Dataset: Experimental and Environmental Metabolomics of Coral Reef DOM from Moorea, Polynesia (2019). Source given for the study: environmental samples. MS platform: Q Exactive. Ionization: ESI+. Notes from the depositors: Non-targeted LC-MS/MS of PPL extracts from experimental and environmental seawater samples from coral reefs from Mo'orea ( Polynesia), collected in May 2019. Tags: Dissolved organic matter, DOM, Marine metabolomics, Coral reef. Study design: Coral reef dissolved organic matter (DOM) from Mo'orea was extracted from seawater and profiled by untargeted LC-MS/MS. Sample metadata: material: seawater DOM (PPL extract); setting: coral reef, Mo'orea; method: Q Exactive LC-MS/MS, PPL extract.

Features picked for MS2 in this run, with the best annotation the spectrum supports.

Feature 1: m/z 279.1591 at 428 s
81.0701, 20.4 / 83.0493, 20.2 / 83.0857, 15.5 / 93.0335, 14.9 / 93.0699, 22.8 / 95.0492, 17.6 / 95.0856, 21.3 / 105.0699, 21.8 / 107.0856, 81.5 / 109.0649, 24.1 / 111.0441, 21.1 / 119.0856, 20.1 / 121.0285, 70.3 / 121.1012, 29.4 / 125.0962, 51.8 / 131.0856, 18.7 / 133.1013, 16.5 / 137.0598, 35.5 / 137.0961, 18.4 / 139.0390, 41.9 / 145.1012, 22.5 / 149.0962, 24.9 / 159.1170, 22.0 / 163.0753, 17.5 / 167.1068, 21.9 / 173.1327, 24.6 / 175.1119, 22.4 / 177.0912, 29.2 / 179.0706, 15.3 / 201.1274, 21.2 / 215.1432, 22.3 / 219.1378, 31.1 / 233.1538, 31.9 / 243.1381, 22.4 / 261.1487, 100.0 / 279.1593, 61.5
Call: The ion is C16H23O4+. (p = 1.00).
Peak assignments: 279.1593 precursor | 261.1487 C16H21O3+ loss of H2O | 243.1381 C16H19O2+ loss of 2 H2O | 233.1538 C15H21O2+ loss of CH2O2 | 219.1378 C14H19O2+ loss of C2H4O2 | 215.1432 C15H19O+ loss of CH2O2 + H2O | 201.1274 C14H17O+ loss of C2H6O3 | 179.0706 C10H11O3+ | 177.0912 C11H13O2+ | 175.1119 C12H15O+ | 173.1327 C13H17+ | 167.1068 C10H15O2+ | 163.0753 C10H11O2+ | 159.1170 C12H15+ | 149.0962 C10H13O+ | 145.1012 C11H13+ | 139.0390 C7H7O3+ | 137.0961 C9H13O+ | 137.0598 C8H9O2+ | 133.1013 C10H13+ | 131.0856 C10H11+ | 125.0962 C8H13O+ | 121.0285 C7H5O2+ | 119.0856 C9H11+ | 111.0441 C6H7O2+ | 109.0649 C7H9O+ | 107.0856 C8H11+ | 105.0699 C8H9+ | 95.0856 C7H11+ | 95.0492 C6H7O+ | 93.0699 C7H9+ | 93.0335 C6H5O+ | 83.0857 C6H11+ | 83.0493 C5H7O+ | 81.0701 C6H9+

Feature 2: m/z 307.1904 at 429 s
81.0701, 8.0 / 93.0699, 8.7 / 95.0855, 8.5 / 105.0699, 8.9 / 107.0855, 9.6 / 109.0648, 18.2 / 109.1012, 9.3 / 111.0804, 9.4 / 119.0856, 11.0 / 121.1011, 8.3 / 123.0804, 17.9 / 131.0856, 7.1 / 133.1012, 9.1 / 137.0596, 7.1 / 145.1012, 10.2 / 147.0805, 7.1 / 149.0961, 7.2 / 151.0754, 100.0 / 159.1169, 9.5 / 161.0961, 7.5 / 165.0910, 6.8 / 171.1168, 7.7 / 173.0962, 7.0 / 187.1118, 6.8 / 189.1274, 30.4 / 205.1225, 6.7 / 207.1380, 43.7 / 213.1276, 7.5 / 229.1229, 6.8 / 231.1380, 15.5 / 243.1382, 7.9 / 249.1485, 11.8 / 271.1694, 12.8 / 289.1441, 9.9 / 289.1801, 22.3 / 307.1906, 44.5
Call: The ion is C18H27O4+. (p = 1.00).
Peak assignments: 307.1906 precursor | 289.1801 C18H25O3+ loss of H2O | 271.1694 C18H23O2+ loss of 2 H2O | 249.1485 C15H21O3+ loss of C3H6O | 243.1382 C16H19O2+ loss of C2H8O2 | 231.1380 C15H19O2+ loss of C3H8O2 | 229.1229 C15H17O2+ loss of C3H10O2 | 213.1276 C15H17O+ loss of C3H10O3 | 207.1380 C13H19O2+ | 205.1225 C13H17O2+ | 189.1274 C13H17O+ | 187.1118 C13H15O+ | 173.0962 C12H13O+ | 171.1168 C13H15+ | 165.0910 C10H13O2+ | 161.0961 C11H13O+ | 159.1169 C12H15+ | 151.0754 C9H11O2+ | 149.0961 C10H13O+ | 147.0805 C10H11O+ | 145.1012 C11H13+ | 137.0596 C8H9O2+ | 133.1012 C10H13+ | 131.0856 C10H11+ | 123.0804 C8H11O+ | 119.0856 C9H11+ | 111.0804 C7H11O+ | 109.1012 C8H13+ | 109.0648 C7H9O+ | 107.0855 C8H11+ | 105.0699 C8H9+ | 95.0855 C7H11+ | 93.0699 C7H9+ | 81.0701 C6H9+

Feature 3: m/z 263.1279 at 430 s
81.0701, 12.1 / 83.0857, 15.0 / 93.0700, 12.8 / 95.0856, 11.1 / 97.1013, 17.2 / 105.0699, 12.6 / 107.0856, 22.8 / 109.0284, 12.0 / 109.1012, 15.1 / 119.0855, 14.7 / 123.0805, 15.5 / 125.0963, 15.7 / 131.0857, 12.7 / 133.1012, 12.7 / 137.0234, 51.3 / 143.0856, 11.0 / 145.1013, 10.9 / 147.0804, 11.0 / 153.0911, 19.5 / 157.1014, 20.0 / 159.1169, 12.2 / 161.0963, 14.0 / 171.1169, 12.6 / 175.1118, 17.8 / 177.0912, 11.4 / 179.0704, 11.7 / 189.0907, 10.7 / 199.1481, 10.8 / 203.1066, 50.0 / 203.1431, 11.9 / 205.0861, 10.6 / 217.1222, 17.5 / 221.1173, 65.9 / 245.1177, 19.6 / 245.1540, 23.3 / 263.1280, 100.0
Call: The ion is C15H19O4+. (p = 1.00).
Peak assignments: 263.1280 precursor | 245.1177 C15H17O3+ loss of H2O | 221.1173 C13H17O3+ loss of C2H2O | 217.1222 C14H17O2+ loss of CH2O2 | 205.0861 C12H13O3+ loss of C3H6O | 203.1066 C13H15O2+ loss of C2H4O2 | 189.0907 C12H13O2+ loss of C3H6O2 | 179.0704 C10H11O3+ loss of C5H8O | 177.0912 C11H13O2+ loss of C4H6O2 | 175.1118 C12H15O+ loss of C3H4O3 | 171.1169 C13H15+ loss of C2H4O4 | 161.0963 C11H13O+ | 159.1169 C12H15+ | 157.1014 C12H13+ | 153.0911 C9H13O2+ | 147.0804 C10H11O+ | 145.1013 C11H13+ | 143.0856 C11H11+ | 137.0234 C7H5O3+ | 133.1012 C10H13+ | 131.0857 C10H11+ | 125.0963 C8H13O+ | 123.0805 C8H11O+ | 119.0855 C9H11+ | 109.1012 C8H13+ | 109.0284 C6H5O2+ | 107.0856 C8H11+ | 105.0699 C8H9+ | 97.1013 C7H13+ | 95.0856 C7H11+ | 93.0700 C7H9+ | 83.0857 C6H11+ | 81.0701 C6H9+

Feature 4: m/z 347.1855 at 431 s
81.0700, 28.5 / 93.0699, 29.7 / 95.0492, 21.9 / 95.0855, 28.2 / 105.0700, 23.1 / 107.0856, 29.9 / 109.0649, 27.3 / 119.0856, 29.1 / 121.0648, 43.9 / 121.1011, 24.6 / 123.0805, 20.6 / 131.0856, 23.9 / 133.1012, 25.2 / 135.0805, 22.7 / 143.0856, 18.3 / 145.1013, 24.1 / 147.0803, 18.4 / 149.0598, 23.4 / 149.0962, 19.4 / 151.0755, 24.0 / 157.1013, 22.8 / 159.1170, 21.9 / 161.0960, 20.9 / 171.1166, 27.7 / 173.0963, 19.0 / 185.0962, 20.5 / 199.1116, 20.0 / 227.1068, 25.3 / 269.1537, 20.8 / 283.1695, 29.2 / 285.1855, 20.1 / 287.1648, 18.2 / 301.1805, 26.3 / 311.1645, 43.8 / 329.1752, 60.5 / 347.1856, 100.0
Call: The ion is C20H27O5+. (p = 1.00).
Peak assignments: 347.1856 precursor | 329.1752 C20H25O4+ loss of H2O | 311.1645 C20H23O3+ loss of 2 H2O | 301.1805 C19H25O3+ loss of CH2O2 | 287.1648 C18H23O3+ loss of C2H4O2 | 285.1855 C19H25O2+ loss of CH2O3 | 283.1695 C19H23O2+ loss of CH2O2 + H2O | 269.1537 C18H21O2+ loss of C2H6O3 | 227.1068 C15H15O2+ | 199.1116 C14H15O+ | 185.0962 C13H13O+ | 173.0963 C12H13O+ | 171.1166 C13H15+ | 161.0960 C11H13O+ | 159.1170 C12H15+ | 157.1013 C12H13+ | 151.0755 C9H11O2+ | 149.0962 C10H13O+ | 149.0598 C9H9O2+ | 147.0803 C10H11O+ | 145.1013 C11H13+ | 143.0856 C11H11+ | 135.0805 C9H11O+ | 133.1012 C10H13+ | 131.0856 C10H11+ | 123.0805 C8H11O+ | 121.0648 C8H9O+ | 119.0856 C9H11+ | 109.0649 C7H9O+ | 107.0856 C8H11+ | 105.0700 C8H9+ | 95.0855 C7H11+ | 95.0492 C6H7O+ | 93.0699 C7H9+ | 81.0700 C6H9+

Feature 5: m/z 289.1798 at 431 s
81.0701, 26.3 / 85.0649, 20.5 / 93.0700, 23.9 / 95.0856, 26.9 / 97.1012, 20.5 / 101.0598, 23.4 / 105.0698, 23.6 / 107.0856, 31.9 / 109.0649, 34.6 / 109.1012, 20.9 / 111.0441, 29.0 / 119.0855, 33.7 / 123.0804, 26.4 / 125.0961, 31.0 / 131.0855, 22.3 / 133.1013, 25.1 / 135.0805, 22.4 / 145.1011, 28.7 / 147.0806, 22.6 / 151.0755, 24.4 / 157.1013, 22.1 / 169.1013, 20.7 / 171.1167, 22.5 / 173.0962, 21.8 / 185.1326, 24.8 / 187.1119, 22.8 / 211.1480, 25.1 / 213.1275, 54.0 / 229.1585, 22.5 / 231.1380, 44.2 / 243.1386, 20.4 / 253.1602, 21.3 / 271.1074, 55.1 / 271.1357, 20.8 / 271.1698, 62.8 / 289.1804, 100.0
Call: The ion is C18H25O3+. (p = 0.99).
Peak assignments: 289.1804 precursor | 271.1698 C18H23O2+ loss of H2O | 243.1386 C16H19O2+ loss of C2H6O | 231.1380 C15H19O2+ loss of C3H6O | 229.1585 C16H21O+ loss of C2H4O2 | 213.1275 C15H17O+ loss of C3H8O2 | 211.1480 C16H19+ loss of C2H6O3 | 187.1119 C13H15O+ | 185.1326 C14H17+ | 173.0962 C12H13O+ | 171.1167 C13H15+ | 169.1013 C13H13+ | 157.1013 C12H13+ | 151.0755 C9H11O2+ | 147.0806 C10H11O+ | 145.1011 C11H13+ | 135.0805 C9H11O+ | 133.1013 C10H13+ | 131.0855 C10H11+ | 125.0961 C8H13O+ | 123.0804 C8H11O+ | 119.0855 C9H11+ | 111.0441 C6H7O2+ | 109.1012 C8H13+ | 109.0649 C7H9O+ | 107.0856 C8H11+ | 105.0698 C8H9+ | 101.0598 C5H9O2+ | 97.1012 C7H13+ | 95.0856 C7H11+ | 93.0700 C7H9+ | 85.0649 C5H9O+ | 81.0701 C6H9+

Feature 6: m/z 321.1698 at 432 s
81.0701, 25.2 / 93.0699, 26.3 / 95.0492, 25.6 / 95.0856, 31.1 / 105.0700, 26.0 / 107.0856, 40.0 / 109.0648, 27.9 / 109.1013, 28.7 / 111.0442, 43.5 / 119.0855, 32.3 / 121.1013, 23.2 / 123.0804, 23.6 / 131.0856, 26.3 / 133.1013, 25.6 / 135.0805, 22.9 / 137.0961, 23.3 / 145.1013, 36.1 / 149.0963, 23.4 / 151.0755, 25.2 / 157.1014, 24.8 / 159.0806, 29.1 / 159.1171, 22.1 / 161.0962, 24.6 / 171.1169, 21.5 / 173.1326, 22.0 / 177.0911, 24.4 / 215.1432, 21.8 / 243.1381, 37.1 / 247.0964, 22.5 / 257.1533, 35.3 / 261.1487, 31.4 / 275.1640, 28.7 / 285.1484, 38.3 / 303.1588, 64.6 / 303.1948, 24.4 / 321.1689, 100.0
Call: The ion is C18H25O5+. (p = 0.99).
Peak assignments: 321.1689 precursor | 303.1588 C18H23O4+ loss of H2O | 285.1484 C18H21O3+ loss of 2 H2O | 275.1640 C17H23O3+ loss of CH2O2 | 261.1487 C16H21O3+ loss of C2H4O2 | 257.1533 C17H21O2+ loss of CH2O2 + H2O | 247.0964 C14H15O4+ loss of C4H10O | 243.1381 C16H19O2+ loss of C2H6O3 | 215.1432 C15H19O+ | 177.0911 C11H13O2+ | 173.1326 C13H17+ | 171.1169 C13H15+ | 161.0962 C11H13O+ | 159.1171 C12H15+ | 159.0806 C11H11O+ | 157.1014 C12H13+ | 151.0755 C9H11O2+ | 149.0963 C10H13O+ | 145.1013 C11H13+ | 137.0961 C9H13O+ | 135.0805 C9H11O+ | 133.1013 C10H13+ | 131.0856 C10H11+ | 123.0804 C8H11O+ | 119.0855 C9H11+ | 111.0442 C6H7O2+ | 109.1013 C8H13+ | 109.0648 C7H9O+ | 107.0856 C8H11+ | 105.0700 C8H9+ | 95.0856 C7H11+ | 95.0492 C6H7O+ | 93.0699 C7H9+ | 81.0701 C6H9+

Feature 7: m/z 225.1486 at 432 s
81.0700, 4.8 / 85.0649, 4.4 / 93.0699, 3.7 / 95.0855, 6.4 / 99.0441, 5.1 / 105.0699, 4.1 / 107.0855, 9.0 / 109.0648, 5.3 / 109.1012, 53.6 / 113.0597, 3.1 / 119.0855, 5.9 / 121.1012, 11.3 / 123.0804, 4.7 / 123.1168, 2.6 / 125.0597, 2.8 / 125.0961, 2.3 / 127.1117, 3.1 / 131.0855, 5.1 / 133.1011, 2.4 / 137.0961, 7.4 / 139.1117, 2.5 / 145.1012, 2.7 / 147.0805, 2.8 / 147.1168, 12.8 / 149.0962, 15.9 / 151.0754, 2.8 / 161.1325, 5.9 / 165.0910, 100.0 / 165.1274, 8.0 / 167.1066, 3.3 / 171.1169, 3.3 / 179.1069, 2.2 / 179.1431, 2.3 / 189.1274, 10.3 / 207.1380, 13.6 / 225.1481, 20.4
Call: Likely formula C13H20O3 ([M+H]+, ion C13H21O3+). (p = 0.89).
Peak assignments: 225.1481 precursor | 207.1380 C13H19O2+ loss of H2O | 189.1274 C13H17O+ loss of 2 H2O | 165.1274 C11H17O+ loss of C2H4O2 | 165.0910 C10H13O2+ loss of C3H8O | 161.1325 C12H17+ loss of CH2O2 + H2O | 149.0962 C10H13O+ loss of C3H8O2 | 147.1168 C11H15+ loss of C2H6O3 | 137.0961 C9H13O+ loss of C4H8O2 | 131.0855 C10H11+ loss of C3H10O3 | 123.0804 C8H11O+ | 119.0855 C9H11+ | 109.1012 C8H13+ | 109.0648 C7H9O+ | 107.0855 C8H11+ | 105.0699 C8H9+ | 99.0441 C5H7O2+ | 95.0855 C7H11+ | 85.0649 C5H9O+ | 81.0700 C6H9+

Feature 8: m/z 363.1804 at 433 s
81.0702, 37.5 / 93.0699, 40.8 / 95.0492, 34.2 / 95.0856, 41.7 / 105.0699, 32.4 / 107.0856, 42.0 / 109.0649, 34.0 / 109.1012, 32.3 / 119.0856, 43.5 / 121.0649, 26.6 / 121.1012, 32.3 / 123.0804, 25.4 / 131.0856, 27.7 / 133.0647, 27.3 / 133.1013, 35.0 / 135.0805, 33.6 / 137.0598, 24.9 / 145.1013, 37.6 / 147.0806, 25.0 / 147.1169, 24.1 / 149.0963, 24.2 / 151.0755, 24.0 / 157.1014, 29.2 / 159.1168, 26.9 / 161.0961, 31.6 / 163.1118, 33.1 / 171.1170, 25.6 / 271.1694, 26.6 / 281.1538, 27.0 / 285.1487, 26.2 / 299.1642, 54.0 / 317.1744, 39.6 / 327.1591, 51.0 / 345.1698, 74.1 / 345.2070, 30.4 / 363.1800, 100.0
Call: Likely formula C20H26O6 ([M+H]+, ion C20H27O6+). (p = 0.91).
Peak assignments: 363.1800 precursor | 345.1698 C20H25O5+ loss of H2O | 327.1591 C20H23O4+ loss of 2 H2O | 317.1744 C19H25O4+ loss of CH2O2 | 299.1642 C19H23O3+ loss of CH2O2 + H2O | 285.1487 C18H21O3+ loss of C2H6O3 | 281.1538 C19H21O2+ loss of CH6O4 | 271.1694 C18H23O2+ loss of C2H4O4 | 171.1170 C13H15+ | 163.1118 C11H15O+ | 161.0961 C11H13O+ | 159.1168 C12H15+ | 157.1014 C12H13+ | 151.0755 C9H11O2+ | 149.0963 C10H13O+ | 147.1169 C11H15+ | 147.0806 C10H11O+ | 145.1013 C11H13+ | 137.0598 C8H9O2+ | 135.0805 C9H11O+ | 133.1013 C10H13+ | 133.0647 C9H9O+ | 131.0856 C10H11+ | 123.0804 C8H11O+ | 121.0649 C8H9O+ | 119.0856 C9H11+ | 109.1012 C8H13+ | 109.0649 C7H9O+ | 107.0856 C8H11+ | 105.0699 C8H9+ | 95.0856 C7H11+ | 95.0492 C6H7O+ | 93.0699 C7H9+ | 81.0702 C6H9+

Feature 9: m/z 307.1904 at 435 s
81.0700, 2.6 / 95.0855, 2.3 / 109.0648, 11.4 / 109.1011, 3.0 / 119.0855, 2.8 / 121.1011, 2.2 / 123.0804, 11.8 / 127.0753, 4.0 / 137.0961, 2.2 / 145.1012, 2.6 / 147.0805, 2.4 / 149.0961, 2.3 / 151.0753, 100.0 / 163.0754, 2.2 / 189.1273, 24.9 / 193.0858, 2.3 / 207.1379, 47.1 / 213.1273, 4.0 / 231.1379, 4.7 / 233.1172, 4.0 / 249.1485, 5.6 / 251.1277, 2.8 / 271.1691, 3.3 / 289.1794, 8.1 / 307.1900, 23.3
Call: The ion is C18H27O4+. (p = 1.00).
Peak assignments: 307.1900 precursor | 289.1794 C18H25O3+ loss of H2O | 249.1485 C15H21O3+ loss of C3H6O | 231.1379 C15H19O2+ loss of C3H8O2 | 207.1379 C13H19O2+ | 189.1273 C13H17O+ | 151.0753 C9H11O2+ | 123.0804 C8H11O+ | 109.0648 C7H9O+

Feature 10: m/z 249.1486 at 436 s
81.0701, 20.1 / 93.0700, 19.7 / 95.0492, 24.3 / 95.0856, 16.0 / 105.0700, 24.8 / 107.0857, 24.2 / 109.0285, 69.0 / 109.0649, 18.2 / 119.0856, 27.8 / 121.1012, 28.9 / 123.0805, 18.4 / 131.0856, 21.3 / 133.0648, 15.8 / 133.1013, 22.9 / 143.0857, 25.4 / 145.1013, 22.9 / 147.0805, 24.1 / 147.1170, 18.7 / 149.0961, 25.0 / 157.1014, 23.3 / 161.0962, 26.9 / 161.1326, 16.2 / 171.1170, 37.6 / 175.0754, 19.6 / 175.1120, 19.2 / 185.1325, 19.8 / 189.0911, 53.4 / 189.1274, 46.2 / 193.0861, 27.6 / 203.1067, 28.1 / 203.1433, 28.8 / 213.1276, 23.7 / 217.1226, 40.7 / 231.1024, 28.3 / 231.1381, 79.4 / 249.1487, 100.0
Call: The ion is C15H21O3+. (p = 1.00).
Peak assignments: 249.1487 precursor | 231.1381 C15H19O2+ loss of H2O | 217.1226 C14H17O2+ loss of CH4O | 213.1276 C15H17O+ loss of 2 H2O | 203.1433 C14H19O+ loss of CH2O2 | 203.1067 C13H15O2+ loss of C2H6O | 193.0861 C11H13O3+ loss of C4H8 | 189.1274 C13H17O+ loss of C2H4O2 | 189.0911 C12H13O2+ loss of C3H8O | 185.1325 C14H17+ loss of CH2O2 + H2O | 175.1120 C12H15O+ loss of C3H6O2 | 175.0754 C11H11O2+ loss of C4H10O | 171.1170 C13H15+ loss of C2H6O3 | 161.1326 C12H17+ loss of C3H4O3 | 161.0962 C11H13O+ loss of C4H8O2 | 157.1014 C12H13+ loss of C3H8O3 | 149.0961 C10H13O+ | 147.1170 C11H15+ | 147.0805 C10H11O+ | 145.1013 C11H13+ | 143.0857 C11H11+ | 133.1013 C10H13+ | 133.0648 C9H9O+ | 131.0856 C10H11+ | 123.0805 C8H11O+ | 119.0856 C9H11+ | 109.0649 C7H9O+ | 109.0285 C6H5O2+ | 107.0857 C8H11+ | 105.0700 C8H9+ | 95.0856 C7H11+ | 95.0492 C6H7O+ | 93.0700 C7H9+ | 81.0701 C6H9+

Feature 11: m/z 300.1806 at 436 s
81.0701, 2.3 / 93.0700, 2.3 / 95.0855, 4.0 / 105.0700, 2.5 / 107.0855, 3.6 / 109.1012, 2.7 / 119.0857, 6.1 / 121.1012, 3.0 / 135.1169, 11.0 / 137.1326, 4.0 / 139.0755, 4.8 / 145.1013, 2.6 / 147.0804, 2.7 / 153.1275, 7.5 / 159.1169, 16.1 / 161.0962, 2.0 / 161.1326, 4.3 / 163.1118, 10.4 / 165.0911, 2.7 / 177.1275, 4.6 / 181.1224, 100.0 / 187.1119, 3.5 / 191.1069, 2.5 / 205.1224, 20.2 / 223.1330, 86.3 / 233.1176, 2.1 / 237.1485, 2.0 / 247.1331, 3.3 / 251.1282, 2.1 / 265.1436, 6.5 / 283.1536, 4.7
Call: Likely formula C15H22O5 ([M+NH4]+, ion C15H26NO5+). (p = 0.99).
Peak assignments: 283.1536 C15H23O5+ loss of NH3 | 265.1436 C15H21O4+ loss of H2O + NH3 | 223.1330 C13H19O3+ loss of C2H7NO2 | 205.1224 C13H17O2+ loss of C2H9NO3 | 181.1224 C11H17O2+ | 177.1275 C12H17O+ | 163.1118 C11H15O+ | 161.1326 C12H17+ | 159.1169 C12H15+ | 153.1275 C10H17O+ | 139.0755 C8H11O2+ | 135.1169 C10H15+ | 119.0857 C9H11+

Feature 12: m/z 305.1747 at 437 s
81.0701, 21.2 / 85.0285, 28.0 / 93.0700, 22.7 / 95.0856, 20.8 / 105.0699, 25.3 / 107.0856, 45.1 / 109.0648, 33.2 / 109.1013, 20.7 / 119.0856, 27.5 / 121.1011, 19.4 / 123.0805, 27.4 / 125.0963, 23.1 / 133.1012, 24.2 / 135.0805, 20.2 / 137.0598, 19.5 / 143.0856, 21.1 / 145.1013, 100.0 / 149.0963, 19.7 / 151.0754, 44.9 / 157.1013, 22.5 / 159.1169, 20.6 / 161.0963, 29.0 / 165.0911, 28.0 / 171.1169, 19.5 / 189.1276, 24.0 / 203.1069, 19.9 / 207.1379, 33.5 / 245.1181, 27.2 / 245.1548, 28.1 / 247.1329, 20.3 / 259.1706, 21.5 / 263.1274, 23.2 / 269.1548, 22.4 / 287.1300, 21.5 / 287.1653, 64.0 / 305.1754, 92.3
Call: The ion is C18H25O4+. (p = 1.00).
Peak assignments: 305.1754 precursor | 287.1653 C18H23O3+ loss of H2O | 263.1274 C15H19O4+ loss of C3H6 | 247.1329 C15H19O3+ loss of C3H6O | 245.1181 C15H17O3+ loss of C3H8O | 207.1379 C13H19O2+ loss of C5H6O2 | 203.1069 C13H15O2+ | 189.1276 C13H17O+ | 171.1169 C13H15+ | 165.0911 C10H13O2+ | 161.0963 C11H13O+ | 159.1169 C12H15+ | 157.1013 C12H13+ | 151.0754 C9H11O2+ | 149.0963 C10H13O+ | 145.1013 C11H13+ | 143.0856 C11H11+ | 137.0598 C8H9O2+ | 135.0805 C9H11O+ | 133.1012 C10H13+ | 125.0963 C8H13O+ | 123.0805 C8H11O+ | 119.0856 C9H11+ | 109.1013 C8H13+ | 109.0648 C7H9O+ | 107.0856 C8H11+ | 105.0699 C8H9+ | 95.0856 C7H11+ | 93.0700 C7H9+ | 85.0285 C4H5O2+ | 81.0701 C6H9+

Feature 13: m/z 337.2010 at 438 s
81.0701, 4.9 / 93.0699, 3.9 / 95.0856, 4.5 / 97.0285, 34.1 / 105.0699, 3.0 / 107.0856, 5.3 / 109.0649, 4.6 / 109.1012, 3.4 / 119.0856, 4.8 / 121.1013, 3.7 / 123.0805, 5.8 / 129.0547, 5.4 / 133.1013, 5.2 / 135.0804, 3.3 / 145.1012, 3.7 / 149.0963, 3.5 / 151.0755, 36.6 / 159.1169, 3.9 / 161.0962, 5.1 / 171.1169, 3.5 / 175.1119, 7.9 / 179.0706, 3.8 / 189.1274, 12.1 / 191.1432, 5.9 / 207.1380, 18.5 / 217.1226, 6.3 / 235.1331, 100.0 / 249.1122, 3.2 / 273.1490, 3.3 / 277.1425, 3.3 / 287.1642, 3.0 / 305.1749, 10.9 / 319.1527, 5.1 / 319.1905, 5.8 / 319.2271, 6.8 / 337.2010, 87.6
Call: Likely formula C19H28O5 ([M+H]+, ion C19H29O5+). (p = 0.83).
Peak assignments: 337.2010 precursor | 319.1905 C19H27O4+ loss of H2O | 305.1749 C18H25O4+ loss of CH4O | 235.1331 C14H19O3+ | 217.1226 C14H17O2+ | 207.1380 C13H19O2+ | 191.1432 C13H19O+ | 189.1274 C13H17O+ | 175.1119 C12H15O+ | 161.0962 C11H13O+ | 151.0755 C9H11O2+ | 133.1013 C10H13+ | 129.0547 C6H9O3+ | 123.0805 C8H11O+ | 119.0856 C9H11+ | 109.0649 C7H9O+ | 107.0856 C8H11+ | 97.0285 C5H5O2+ | 95.0856 C7H11+ | 81.0701 C6H9+

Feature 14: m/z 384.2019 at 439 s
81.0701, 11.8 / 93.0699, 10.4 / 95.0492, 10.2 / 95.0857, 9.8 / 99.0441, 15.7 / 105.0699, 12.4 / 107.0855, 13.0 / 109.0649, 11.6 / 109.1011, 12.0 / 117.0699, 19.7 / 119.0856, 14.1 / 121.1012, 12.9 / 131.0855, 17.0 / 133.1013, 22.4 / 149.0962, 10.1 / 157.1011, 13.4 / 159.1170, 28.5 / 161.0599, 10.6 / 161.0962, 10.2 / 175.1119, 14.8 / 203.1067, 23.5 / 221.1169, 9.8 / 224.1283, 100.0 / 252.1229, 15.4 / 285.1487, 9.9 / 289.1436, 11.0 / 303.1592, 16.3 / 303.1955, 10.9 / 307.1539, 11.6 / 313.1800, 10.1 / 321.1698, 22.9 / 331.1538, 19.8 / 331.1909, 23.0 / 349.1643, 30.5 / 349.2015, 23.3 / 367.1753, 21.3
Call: The ion is C19H30NO7+. (p = 1.00).
Peak assignments: 367.1753 C19H27O7+ loss of NH3 | 349.1643 C19H25O6+ loss of H2O + NH3 | 331.1538 C19H23O5+ loss of 2 H2O + NH3 | 321.1698 C18H25O5+ loss of CH5NO2 | 307.1539 C17H23O5+ loss of C2H7NO2 | 303.1592 C18H23O4+ loss of CH7NO3 | 289.1436 C17H21O4+ loss of C2H9NO3 | 285.1487 C18H21O3+ loss of CH9NO4 | 252.1229 C13H18NO4+ | 224.1283 C12H18NO3+ | 221.1169 C13H17O3+ | 203.1067 C13H15O2+ | 175.1119 C12H15O+ | 161.0962 C11H13O+ | 161.0599 C10H9O2+ | 159.1170 C12H15+ | 157.1011 C12H13+ | 149.0962 C10H13O+ | 133.1013 C10H13+ | 131.0855 C10H11+ | 119.0856 C9H11+ | 117.0699 C9H9+ | 109.1011 C8H13+ | 109.0649 C7H9O+ | 107.0855 C8H11+ | 105.0699 C8H9+ | 99.0441 C5H7O2+ | 95.0857 C7H11+ | 95.0492 C6H7O+ | 93.0699 C7H9+ | 81.0701 C6H9+

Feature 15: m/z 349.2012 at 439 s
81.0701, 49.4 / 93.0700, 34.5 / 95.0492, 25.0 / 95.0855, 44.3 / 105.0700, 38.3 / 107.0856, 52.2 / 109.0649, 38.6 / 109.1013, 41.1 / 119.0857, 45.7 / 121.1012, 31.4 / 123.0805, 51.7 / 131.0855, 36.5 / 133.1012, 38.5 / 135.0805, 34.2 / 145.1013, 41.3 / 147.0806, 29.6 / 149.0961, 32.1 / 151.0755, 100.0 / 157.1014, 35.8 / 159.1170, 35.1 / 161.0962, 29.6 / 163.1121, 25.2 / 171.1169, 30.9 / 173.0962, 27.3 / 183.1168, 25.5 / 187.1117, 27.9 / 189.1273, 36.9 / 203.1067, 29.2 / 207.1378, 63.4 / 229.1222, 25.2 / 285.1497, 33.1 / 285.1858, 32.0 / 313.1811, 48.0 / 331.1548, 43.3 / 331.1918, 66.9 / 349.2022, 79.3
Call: The ion is C20H29O5+. (p = 1.00).
Peak assignments: 349.2022 precursor | 285.1858 C19H25O2+ loss of CH2O2 + H2O | 229.1222 C15H17O2+ | 207.1378 C13H19O2+ | 203.1067 C13H15O2+ | 189.1273 C13H17O+ | 187.1117 C13H15O+ | 183.1168 C14H15+ | 173.0962 C12H13O+ | 171.1169 C13H15+ | 163.1121 C11H15O+ | 161.0962 C11H13O+ | 159.1170 C12H15+ | 157.1014 C12H13+ | 151.0755 C9H11O2+ | 149.0961 C10H13O+ | 147.0806 C10H11O+ | 145.1013 C11H13+ | 135.0805 C9H11O+ | 133.1012 C10H13+ | 131.0855 C10H11+ | 123.0805 C8H11O+ | 119.0857 C9H11+ | 109.1013 C8H13+ | 109.0649 C7H9O+ | 107.0856 C8H11+ | 105.0700 C8H9+ | 95.0855 C7H11+ | 95.0492 C6H7O+ | 93.0700 C7H9+ | 81.0701 C6H9+

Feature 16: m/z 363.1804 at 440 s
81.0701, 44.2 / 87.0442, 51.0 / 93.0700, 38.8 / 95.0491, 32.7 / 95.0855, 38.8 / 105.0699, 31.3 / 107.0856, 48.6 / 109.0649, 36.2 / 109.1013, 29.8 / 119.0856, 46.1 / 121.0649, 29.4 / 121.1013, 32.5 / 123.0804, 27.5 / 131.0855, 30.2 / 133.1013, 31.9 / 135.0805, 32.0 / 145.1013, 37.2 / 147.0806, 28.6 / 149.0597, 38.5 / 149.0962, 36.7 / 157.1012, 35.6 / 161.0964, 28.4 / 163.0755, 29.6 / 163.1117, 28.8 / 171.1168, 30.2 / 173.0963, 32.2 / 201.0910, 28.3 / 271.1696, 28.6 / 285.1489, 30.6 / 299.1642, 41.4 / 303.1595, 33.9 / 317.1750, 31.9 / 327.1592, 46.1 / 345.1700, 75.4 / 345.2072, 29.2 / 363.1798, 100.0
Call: Likely formula C20H26O6 ([M+H]+, ion C20H27O6+). (p = 0.84).
Peak assignments: 363.1798 precursor | 345.1700 C20H25O5+ loss of H2O | 327.1592 C20H23O4+ loss of 2 H2O | 317.1750 C19H25O4+ loss of CH2O2 | 303.1595 C18H23O4+ loss of C2H4O2 | 299.1642 C19H23O3+ loss of CH2O2 + H2O | 285.1489 C18H21O3+ loss of C2H6O3 | 271.1696 C18H23O2+ loss of C2H4O4 | 201.0910 C13H13O2+ | 173.0963 C12H13O+ | 171.1168 C13H15+ | 163.1117 C11H15O+ | 163.0755 C10H11O2+ | 161.0964 C11H13O+ | 157.1012 C12H13+ | 149.0962 C10H13O+ | 149.0597 C9H9O2+ | 147.0806 C10H11O+ | 145.1013 C11H13+ | 135.0805 C9H11O+ | 133.1013 C10H13+ | 131.0855 C10H11+ | 123.0804 C8H11O+ | 121.0649 C8H9O+ | 119.0856 C9H11+ | 109.1013 C8H13+ | 109.0649 C7H9O+ | 107.0856 C8H11+ | 105.0699 C8H9+ | 95.0855 C7H11+ | 95.0491 C6H7O+ | 93.0700 C7H9+ | 87.0442 C4H7O2+ | 81.0701 C6H9+

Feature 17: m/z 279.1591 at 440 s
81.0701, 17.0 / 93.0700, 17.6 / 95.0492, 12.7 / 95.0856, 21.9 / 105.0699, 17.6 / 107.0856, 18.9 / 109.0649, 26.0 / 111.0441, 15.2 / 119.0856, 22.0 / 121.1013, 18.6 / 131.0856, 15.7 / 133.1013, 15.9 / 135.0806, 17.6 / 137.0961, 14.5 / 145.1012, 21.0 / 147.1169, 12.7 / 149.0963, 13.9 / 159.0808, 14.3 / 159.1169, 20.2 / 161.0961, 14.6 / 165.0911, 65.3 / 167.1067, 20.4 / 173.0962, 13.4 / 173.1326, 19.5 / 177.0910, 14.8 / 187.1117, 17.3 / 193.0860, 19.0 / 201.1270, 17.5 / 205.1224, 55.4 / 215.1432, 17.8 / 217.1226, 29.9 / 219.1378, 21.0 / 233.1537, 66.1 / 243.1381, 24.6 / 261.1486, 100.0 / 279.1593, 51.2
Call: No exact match. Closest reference: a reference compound, CC(C(=O)O)=C1CCC2(C)CCC(=O)C(C)C2C1=O ([M+H]+ 265.1434), shifted by +14.0157 (+CH2). That gives C16H22O4 ([M+H]+). The link is tentative.
Peak assignments: 279.1593 precursor | 261.1486 C16H21O3+ loss of H2O | 243.1381 C16H19O2+ loss of 2 H2O | 233.1537 C15H21O2+ loss of CH2O2 | 219.1378 C14H19O2+ loss of C2H4O2 | 215.1432 C15H19O+ loss of CH2O2 + H2O | 205.1224 C13H17O2+ loss of C3H6O2 | 201.1270 C14H17O+ loss of C2H6O3 | 187.1117 C13H15O+ loss of C3H8O3 | 177.0910 C11H13O2+ | 173.1326 C13H17+ | 173.0962 C12H13O+ | 165.0911 C10H13O2+ | 161.0961 C11H13O+ | 159.1169 C12H15+ | 159.0808 C11H11O+ | 149.0963 C10H13O+ | 147.1169 C11H15+ | 145.1012 C11H13+ | 137.0961 C9H13O+ | 135.0806 C9H11O+ | 133.1013 C10H13+ | 131.0856 C10H11+ | 119.0856 C9H11+ | 109.0649 C7H9O+ | 107.0856 C8H11+ | 105.0699 C8H9+ | 95.0856 C7H11+ | 93.0700 C7H9+ | 81.0701 C6H9+

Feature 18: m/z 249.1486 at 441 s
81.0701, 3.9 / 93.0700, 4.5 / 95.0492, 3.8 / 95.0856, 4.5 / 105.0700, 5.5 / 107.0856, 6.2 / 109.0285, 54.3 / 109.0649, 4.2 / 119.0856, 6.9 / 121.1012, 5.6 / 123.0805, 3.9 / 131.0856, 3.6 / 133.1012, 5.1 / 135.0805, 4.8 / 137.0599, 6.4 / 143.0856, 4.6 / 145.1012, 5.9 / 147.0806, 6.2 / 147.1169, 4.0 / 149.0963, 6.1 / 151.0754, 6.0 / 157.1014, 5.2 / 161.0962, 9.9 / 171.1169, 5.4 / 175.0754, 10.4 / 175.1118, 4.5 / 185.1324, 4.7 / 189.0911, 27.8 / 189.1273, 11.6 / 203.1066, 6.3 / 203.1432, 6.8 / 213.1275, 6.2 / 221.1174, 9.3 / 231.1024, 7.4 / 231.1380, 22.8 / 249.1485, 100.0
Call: Likely formula C15H20O3 ([M+H]+, ion C15H21O3+). (p = 0.83).
Peak assignments: 249.1485 precursor | 231.1380 C15H19O2+ loss of H2O | 221.1174 C13H17O3+ loss of C2H4 | 213.1275 C15H17O+ loss of 2 H2O | 203.1432 C14H19O+ loss of CH2O2 | 203.1066 C13H15O2+ loss of C2H6O | 189.1273 C13H17O+ loss of C2H4O2 | 189.0911 C12H13O2+ loss of C3H8O | 185.1324 C14H17+ loss of CH2O2 + H2O | 175.1118 C12H15O+ loss of C3H6O2 | 175.0754 C11H11O2+ loss of C4H10O | 171.1169 C13H15+ loss of C2H6O3 | 161.0962 C11H13O+ loss of C4H8O2 | 157.1014 C12H13+ loss of C3H8O3 | 151.0754 C9H11O2+ loss of C6H10O | 149.0963 C10H13O+ | 147.1169 C11H15+ | 147.0806 C10H11O+ | 145.1012 C11H13+ | 143.0856 C11H11+ | 137.0599 C8H9O2+ | 135.0805 C9H11O+ | 133.1012 C10H13+ | 131.0856 C10H11+ | 123.0805 C8H11O+ | 119.0856 C9H11+ | 109.0649 C7H9O+ | 109.0285 C6H5O2+ | 107.0856 C8H11+ | 105.0700 C8H9+ | 95.0856 C7H11+ | 95.0492 C6H7O+ | 93.0700 C7H9+ | 81.0701 C6H9+
